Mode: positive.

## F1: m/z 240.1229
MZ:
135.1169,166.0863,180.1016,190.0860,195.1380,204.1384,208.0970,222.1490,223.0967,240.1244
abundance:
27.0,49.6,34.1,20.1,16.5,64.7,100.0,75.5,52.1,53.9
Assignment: The ion is C12H18NO4+. (p = 1.00). Retention time: 256 s.
Peak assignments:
m/z 240.1244 C12H18NO4+ (precursor)
m/z 223.0967 C12H15O4+ loss of NH3
m/z 208.0970 C11H14NO3+ loss of CH4O
m/z 190.0860 C11H12NO2+ loss of CH6O2
m/z 180.1016 C10H14NO2+ loss of C2H4O2
m/z 166.0863 C9H12NO2+ loss of C3H6O2
m/z 135.1169 C10H15+

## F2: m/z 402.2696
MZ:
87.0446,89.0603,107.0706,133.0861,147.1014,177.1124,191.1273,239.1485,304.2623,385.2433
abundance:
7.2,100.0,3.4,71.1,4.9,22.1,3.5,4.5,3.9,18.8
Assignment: Ion C17H40NO9+, likely [M+NH4]+ of C17H36O9; structure open. Likely class: Organooxygen compounds. (p = 0.97). Retention time: 242 s.
Peak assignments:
m/z 385.2433 C17H37O9+ loss of NH3
m/z 239.1485 C10H23O6+
m/z 177.1124 C8H17O4+
m/z 147.1014 C7H15O3+
m/z 133.0861 C6H13O3+
m/z 89.0603 C4H9O2+
m/z 87.0446 C4H7O2+

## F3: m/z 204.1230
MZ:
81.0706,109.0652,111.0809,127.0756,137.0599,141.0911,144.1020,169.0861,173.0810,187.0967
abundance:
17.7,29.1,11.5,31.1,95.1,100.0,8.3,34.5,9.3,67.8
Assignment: The ion is C9H18NO4+. (p = 1.00). Retention time: 260 s.
Peak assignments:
m/z 187.0967 C9H15O4+ loss of NH3
m/z 173.0810 C8H13O4+ loss of CH5N
m/z 169.0861 C9H13O3+ loss of H2O + NH3
m/z 141.0911 C8H13O2+ loss of CH5NO2
m/z 137.0599 C8H9O2+ loss of CH9NO2
m/z 127.0756 C7H11O2+ loss of C2H7NO2
m/z 111.0809 C7H11O+ loss of C2H7NO3
m/z 109.0652 C7H9O+ loss of C2H9NO3
m/z 81.0706 C6H9+

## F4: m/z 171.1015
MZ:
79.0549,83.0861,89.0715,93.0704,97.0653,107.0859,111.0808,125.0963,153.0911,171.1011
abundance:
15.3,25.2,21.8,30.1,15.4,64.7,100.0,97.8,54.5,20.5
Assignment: The ion is C9H15O3+. (p = 1.00). Retention time: 243 s.
Peak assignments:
m/z 171.1011 C9H15O3+ (precursor)
m/z 153.0911 C9H13O2+ loss of H2O
m/z 125.0963 C8H13O+ loss of CH2O2
m/z 111.0808 C7H11O+ loss of C2H4O2
m/z 107.0859 C8H11+ loss of CH2O2 + H2O
m/z 97.0653 C6H9O+ loss of C3H6O2
m/z 93.0704 C7H9+ loss of C2H6O3
m/z 83.0861 C6H11+ loss of C3H4O3
m/z 79.0549 C6H7+ loss of C3H8O3

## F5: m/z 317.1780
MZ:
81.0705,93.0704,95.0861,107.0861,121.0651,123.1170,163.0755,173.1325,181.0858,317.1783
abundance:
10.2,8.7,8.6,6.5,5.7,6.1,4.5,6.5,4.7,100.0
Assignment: Level 4: C16H28O4S | [M+H]+. Retention time: 260 s.
Peak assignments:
m/z 317.1783 C16H29O4S+ (precursor)
m/z 181.0858 C10H13O3+
m/z 173.1325 C13H17+
m/z 163.0755 C10H11O2+
m/z 123.1170 C9H15+
m/z 121.0651 C8H9O+
m/z 107.0861 C8H11+
m/z 95.0861 C7H11+
m/z 93.0704 C7H9+
m/z 81.0705 C6H9+

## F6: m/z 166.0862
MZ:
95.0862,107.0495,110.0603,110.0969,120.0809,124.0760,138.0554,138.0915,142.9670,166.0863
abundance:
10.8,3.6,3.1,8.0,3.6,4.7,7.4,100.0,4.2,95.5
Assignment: The ion is C9H12NO2+. (p = 1.00). Retention time: 268 s.
Peak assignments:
m/z 166.0863 C9H12NO2+ (precursor)
m/z 138.0915 C8H12NO+ loss of CO
m/z 138.0554 C7H8NO2+ loss of C2H4
m/z 124.0760 C7H10NO+ loss of C2H2O
m/z 110.0969 C7H12N+ loss of C2O2
m/z 95.0862 C7H11+ loss of C2HNO2

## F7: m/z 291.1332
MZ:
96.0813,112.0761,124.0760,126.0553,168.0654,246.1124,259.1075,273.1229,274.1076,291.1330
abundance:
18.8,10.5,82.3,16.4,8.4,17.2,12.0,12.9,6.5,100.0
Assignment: The ion is C15H19N2O4+. (p = 0.99). Retention time: 245 s.
Peak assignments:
m/z 291.1330 C15H19N2O4+ (precursor)
m/z 274.1076 C15H16NO4+ loss of NH3
m/z 273.1229 C15H17N2O3+ loss of H2O
m/z 259.1075 C14H15N2O3+ loss of CH4O
m/z 246.1124 C14H16NO3+ loss of CH3NO
m/z 168.0654 C8H10NO3+
m/z 126.0553 C6H8NO2+
m/z 124.0760 C7H10NO+
m/z 112.0761 C6H10NO+
m/z 96.0813 C6H10N+

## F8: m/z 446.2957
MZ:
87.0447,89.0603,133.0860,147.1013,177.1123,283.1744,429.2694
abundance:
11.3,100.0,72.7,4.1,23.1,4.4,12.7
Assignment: Ion C19H44NO10+, likely [M+NH4]+ of C19H40O10; structure open. Likely class: Organooxygen compounds. (p = 0.99). Retention time: 255 s.
Peak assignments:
m/z 429.2694 C19H41O10+ loss of NH3
m/z 177.1123 C8H17O4+
m/z 147.1013 C7H15O3+
m/z 133.0860 C6H13O3+
m/z 89.0603 C4H9O2+
m/z 87.0447 C4H7O2+
Candidates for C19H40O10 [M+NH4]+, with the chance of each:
CC(O)COCCOCCOCCOCCOCCOCCOCCOCCO: 27%
CC(CO)OCCOCCOCCOCCOCCOCCOCCOCCO (in silico): 9%
nonaethylene glycol monomethyl ether, COCCOCCOCCOCCOCCOCCOCCOCCOCCO: 7%
OCCCOCCOCCOCCOCCOCCOCCOCCOCCO (in silico): 4%
none of these: 53%

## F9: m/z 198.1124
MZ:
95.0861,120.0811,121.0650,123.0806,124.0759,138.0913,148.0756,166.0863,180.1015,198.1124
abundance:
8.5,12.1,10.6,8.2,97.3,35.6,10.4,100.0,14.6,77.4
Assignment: The ion is C10H16NO3+. (p = 1.00). Retention time: 253 s.
Peak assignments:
m/z 198.1124 C10H16NO3+ (precursor)
m/z 180.1015 C10H14NO2+ loss of H2O
m/z 166.0863 C9H12NO2+ loss of CH4O
m/z 148.0756 C9H10NO+ loss of CH6O2
m/z 138.0913 C8H12NO+ loss of C2H4O2
m/z 124.0759 C7H10NO+ loss of C3H6O2
m/z 123.0806 C8H11O+ loss of C2H5NO2
m/z 121.0650 C8H9O+ loss of C2H7NO2
m/z 120.0811 C8H10N+ loss of C2H6O3
m/z 95.0861 C7H11+

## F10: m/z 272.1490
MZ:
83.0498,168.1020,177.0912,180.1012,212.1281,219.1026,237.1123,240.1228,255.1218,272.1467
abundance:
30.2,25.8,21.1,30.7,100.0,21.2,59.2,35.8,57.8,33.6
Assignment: The ion is C13H22NO5+. (p = 0.98). Retention time: 251 s.
Peak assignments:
m/z 272.1467 C13H22NO5+ (precursor)
m/z 240.1228 C12H18NO4+ loss of CH4O
m/z 237.1123 C13H17O4+ loss of H2O + NH3
m/z 219.1026 C13H15O3+ loss of 2 H2O + NH3
m/z 212.1281 C11H18NO3+ loss of C2H4O2
m/z 180.1012 C10H14NO2+ loss of C3H8O3
m/z 177.0912 C11H13O2+ loss of C2H9NO3
m/z 168.1020 C9H14NO2+
m/z 83.0498 C5H7O+

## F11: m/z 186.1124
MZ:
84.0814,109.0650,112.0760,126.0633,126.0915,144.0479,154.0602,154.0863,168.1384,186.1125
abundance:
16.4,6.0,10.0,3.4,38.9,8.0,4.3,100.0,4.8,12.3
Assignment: The ion is C9H16NO3+. (p = 1.00). Retention time: 253 s.
Peak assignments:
m/z 186.1125 C9H16NO3+ (precursor)
m/z 154.0863 C8H12NO2+ loss of CH4O
m/z 126.0915 C7H12NO+ loss of C2H4O2
m/z 112.0760 C6H10NO+ loss of C3H6O2
m/z 109.0650 C7H9O+ loss of C2H7NO2
m/z 84.0814 C5H10N+

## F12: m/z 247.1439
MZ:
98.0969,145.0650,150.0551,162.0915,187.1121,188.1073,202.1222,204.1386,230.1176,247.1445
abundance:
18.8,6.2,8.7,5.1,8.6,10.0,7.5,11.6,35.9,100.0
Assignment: Tentative composition C14H19N2O2+. (p = 0.89). Retention time: 261 s.
Peak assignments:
m/z 247.1445 C14H19N2O2+ (precursor)
m/z 230.1176 C14H16NO2+ loss of NH3
m/z 204.1386 C13H18NO+ loss of HNCO
m/z 202.1222 C13H16NO+ loss of CH3NO
m/z 188.1073 C12H14NO+ loss of C2H5NO
m/z 187.1121 C13H15O+ loss of CH4N2O
m/z 162.0915 C10H12NO+ loss of C4H7NO
m/z 150.0551 C8H8NO2+ loss of C6H11N
m/z 145.0650 C10H9O+
m/z 98.0969 C6H12N+

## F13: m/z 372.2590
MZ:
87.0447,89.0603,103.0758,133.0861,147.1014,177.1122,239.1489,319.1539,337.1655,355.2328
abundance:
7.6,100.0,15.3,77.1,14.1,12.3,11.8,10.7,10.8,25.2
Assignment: Ion C16H38NO8+, likely [M+NH4]+ of C16H34O8; structure open. Likely class: Organooxygen compounds. (p = 0.97). Retention time: 255 s.
Peak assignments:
m/z 355.2328 C16H35O8+ loss of NH3
m/z 239.1489 C10H23O6+
m/z 177.1122 C8H17O4+
m/z 147.1014 C7H15O3+
m/z 133.0861 C6H13O3+
m/z 103.0758 C5H11O2+
m/z 89.0603 C4H9O2+
m/z 87.0447 C4H7O2+

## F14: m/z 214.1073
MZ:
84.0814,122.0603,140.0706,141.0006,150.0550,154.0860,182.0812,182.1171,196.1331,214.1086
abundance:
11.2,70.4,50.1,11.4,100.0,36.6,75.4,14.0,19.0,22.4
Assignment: The ion is C10H16NO4+. (p = 1.00). Retention time: 254 s.
Peak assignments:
m/z 214.1086 C10H16NO4+ (precursor)
m/z 182.0812 C9H12NO3+ loss of CH4O
m/z 154.0860 C8H12NO2+ loss of C2H4O2
m/z 150.0550 C8H8NO2+ loss of C2H8O2
m/z 140.0706 C7H10NO2+ loss of C3H6O2
m/z 122.0603 C7H8NO+ loss of C3H8O3
m/z 84.0814 C5H10N+

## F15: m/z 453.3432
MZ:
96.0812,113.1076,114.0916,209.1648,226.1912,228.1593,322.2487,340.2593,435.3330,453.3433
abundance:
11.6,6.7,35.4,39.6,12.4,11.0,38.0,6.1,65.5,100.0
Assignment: The ion is C24H45N4O4+. Likely class: Lactams. (p = 0.99). Retention time: 263 s.
Peak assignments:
m/z 453.3433 C24H45N4O4+ (precursor)
m/z 435.3330 C24H43N4O3+ loss of H2O
m/z 340.2593 C18H34N3O3+
m/z 322.2487 C18H32N3O2+
m/z 228.1593 C12H22NO3+
m/z 226.1912 C12H24N3O+
m/z 209.1648 C12H21N2O+
m/z 114.0916 C6H12NO+
m/z 113.1076 C6H13N2+
m/z 96.0812 C6H10N+

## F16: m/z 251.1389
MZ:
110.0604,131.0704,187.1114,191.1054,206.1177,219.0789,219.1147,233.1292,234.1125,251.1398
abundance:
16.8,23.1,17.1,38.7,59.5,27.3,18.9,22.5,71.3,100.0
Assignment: The ion is C13H19N2O3+. (p = 0.99). Retention time: 249 s.
Peak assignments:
m/z 251.1398 C13H19N2O3+ (precursor)
m/z 234.1125 C13H16NO3+ loss of NH3
m/z 233.1292 C13H17N2O2+ loss of H2O
m/z 206.1177 C12H16NO2+ loss of CH3NO
m/z 131.0704 C6H11O3+
m/z 110.0604 C6H8NO+

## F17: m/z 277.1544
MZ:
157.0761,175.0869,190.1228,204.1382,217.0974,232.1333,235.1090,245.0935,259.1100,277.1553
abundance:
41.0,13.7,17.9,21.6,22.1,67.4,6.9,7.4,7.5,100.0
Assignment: Ion C15H21N2O3+, likely [M+H]+ of C15H20N2O3; structure open. (p = 0.85). Retention time: 261 s.
Peak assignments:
m/z 277.1553 C15H21N2O3+ (precursor)
m/z 235.1090 C12H15N2O3+ loss of C3H6
m/z 232.1333 C14H18NO2+ loss of CH3NO
m/z 217.0974 C12H13N2O2+ loss of C3H8O
m/z 204.1382 C13H18NO+ loss of C2H3NO2
m/z 190.1228 C12H16NO+ loss of C3H5NO2
m/z 175.0869 C10H11N2O+
m/z 157.0761 C10H9N2+

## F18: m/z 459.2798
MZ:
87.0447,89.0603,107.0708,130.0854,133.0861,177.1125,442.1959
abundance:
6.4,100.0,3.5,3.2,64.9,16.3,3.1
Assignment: The ion is C20H43O11+. Likely class: Organooxygen compounds. (p = 0.99). Retention time: 245 s.
Peak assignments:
m/z 177.1125 C8H17O4+
m/z 133.0861 C6H13O3+
m/z 89.0603 C4H9O2+
m/z 87.0447 C4H7O2+

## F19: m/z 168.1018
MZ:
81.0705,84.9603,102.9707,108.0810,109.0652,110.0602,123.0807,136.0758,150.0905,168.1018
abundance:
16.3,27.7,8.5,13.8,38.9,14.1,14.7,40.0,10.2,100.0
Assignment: The ion is C9H14NO2+. (p = 1.00). Retention time: 256 s.
Peak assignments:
m/z 168.1018 C9H14NO2+ (precursor)
m/z 136.0758 C8H10NO+ loss of CH4O
m/z 123.0807 C8H11O+ loss of CH3NO
m/z 110.0602 C6H8NO+ loss of C3H6O
m/z 109.0652 C7H9O+ loss of C2H5NO
m/z 108.0810 C7H10N+ loss of C2H4O2
m/z 81.0705 C6H9+ loss of C3H5NO2
Candidates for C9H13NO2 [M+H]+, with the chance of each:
Azaspirodecanedione, O=C1CC2(CCCC2)CC(=O)N1: 16%
none of these: 84%

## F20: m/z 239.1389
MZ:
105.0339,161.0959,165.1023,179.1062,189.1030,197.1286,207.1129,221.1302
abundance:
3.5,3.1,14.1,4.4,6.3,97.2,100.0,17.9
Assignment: Ion C12H19N2O3+, likely [M+H]+ of C12H18N2O3; structure open. (p = 0.92). Retention time: 265 s.
Peak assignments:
m/z 207.1129 C11H15N2O2+ loss of CH4O
m/z 197.1286 C10H17N2O2+ loss of C2H2O
m/z 189.1030 C11H13N2O+ loss of CH6O2
m/z 179.1062 C11H15O2+ loss of CH4N2O
m/z 165.1023 C9H13N2O+ loss of C3H6O2

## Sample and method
Source given for the study: environmental samples
Acquired on: Q Exactive
Material: seawater dissolved organic matter
Setting: surface seawater, pier
Method: acidic mobile phase
Data set: 2D-DOM I
Tags: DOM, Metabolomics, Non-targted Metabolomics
